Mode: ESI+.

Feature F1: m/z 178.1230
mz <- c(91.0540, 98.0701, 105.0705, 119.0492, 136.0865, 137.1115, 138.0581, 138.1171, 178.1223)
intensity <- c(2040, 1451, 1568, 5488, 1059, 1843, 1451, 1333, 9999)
label <- c("C7H7+ (C4H9NO lost)", NA, "C8H9+ (C3H7NO lost)", "C8H7O+ (C3H9N lost)", NA, NA, NA, NA, "precursor")
ID: Composition C11H16NO+; not identified further. Observed at 10.1 min.

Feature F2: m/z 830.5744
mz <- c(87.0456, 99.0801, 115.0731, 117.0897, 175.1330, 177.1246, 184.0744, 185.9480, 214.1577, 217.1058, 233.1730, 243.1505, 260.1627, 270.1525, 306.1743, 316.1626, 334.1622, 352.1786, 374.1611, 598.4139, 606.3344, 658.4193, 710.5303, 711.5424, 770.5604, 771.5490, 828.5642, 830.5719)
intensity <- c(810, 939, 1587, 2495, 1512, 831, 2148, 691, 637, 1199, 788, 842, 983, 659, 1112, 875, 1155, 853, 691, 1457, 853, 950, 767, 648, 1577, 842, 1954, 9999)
label <- c(NA, "C6H11O+", NA, NA, "C9H19O3+", NA, "C12H10NO+", NA, "C15H20N+", "C10H17O5+", "C12H25O4+", NA, "C16H22NO2+", NA, NA, NA, "C11H29NO8P+", "C19H29O4P+•", NA, "C37H59O4P+•", "C33H51O8P+•", "C38H61NO6P+ (C10H20O2 lost)", NA, NA, NA, NA, NA, "precursor")
ID: Fragments are those of a phosphatidylcholine. Mass fits PC 40:8, C48H80NO8P, as [M+H]+. Sum composition; the individual chains are not resolved. Observed at 8.0 min.

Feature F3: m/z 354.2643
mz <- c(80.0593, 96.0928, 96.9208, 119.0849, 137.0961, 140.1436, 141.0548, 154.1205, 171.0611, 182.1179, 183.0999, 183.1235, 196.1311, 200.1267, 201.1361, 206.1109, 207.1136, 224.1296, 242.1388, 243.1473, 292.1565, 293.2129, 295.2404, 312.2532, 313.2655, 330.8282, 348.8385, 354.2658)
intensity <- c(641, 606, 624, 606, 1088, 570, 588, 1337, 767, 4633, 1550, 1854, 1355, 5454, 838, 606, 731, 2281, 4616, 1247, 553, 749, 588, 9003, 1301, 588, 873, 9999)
label <- c(NA, NA, NA, "C9H11+", "C9H13O+", "C9H18N+", "C7H9O3+", NA, NA, "C10H16NO2+ (C10H20O2 lost)", NA, NA, NA, "C10H18NO3+ (C10H18O lost)", NA, NA, NA, NA, "C12H20NO4+ (C8H16 lost)", NA, NA, NA, NA, "C18H34NO3+ (C2H2O lost)", NA, NA, NA, "precursor")
ID: Composition C20H36NO4+; not identified further. Observed at 4.3 min.

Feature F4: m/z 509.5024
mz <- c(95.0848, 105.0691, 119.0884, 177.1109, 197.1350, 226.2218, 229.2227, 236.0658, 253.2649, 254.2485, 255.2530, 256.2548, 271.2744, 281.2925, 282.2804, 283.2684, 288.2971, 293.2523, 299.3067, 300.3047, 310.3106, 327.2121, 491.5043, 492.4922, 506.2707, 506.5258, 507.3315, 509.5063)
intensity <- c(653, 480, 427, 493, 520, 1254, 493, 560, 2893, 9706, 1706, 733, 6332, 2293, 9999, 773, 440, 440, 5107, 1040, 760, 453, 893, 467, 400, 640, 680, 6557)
label <- c("C7H11+", "C8H9+", NA, NA, NA, NA, NA, NA, "C16H33N2+", "C16H32NO+", NA, NA, "C16H35N2O+", NA, "C18H36NO+", NA, NA, NA, "C18H39N2O+", NA, "C20H40NO+ (C12H25NO lost)", NA, NA, NA, NA, NA, NA, "precursor")
ID: Likely formula C32H64N2O2 ([M+H]+, ion C32H65N2O2+). Likely class: Fatty Acyls. Observed at 8.7 min.
Ranked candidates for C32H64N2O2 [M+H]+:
- 50% N-[2-(tetradecanoylamino)ethyl]hexadecanamide, CCCCCCCCCCCCCCCC(=O)NCCNC(=O)CCCCCCCCCCCCC
- 50% other

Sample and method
Acquired on: maXis
Run type: blank
Method: RP C18 LC-MS/MS positive, maXis qTOF
Study: AMG 500 antibiotics 09222016
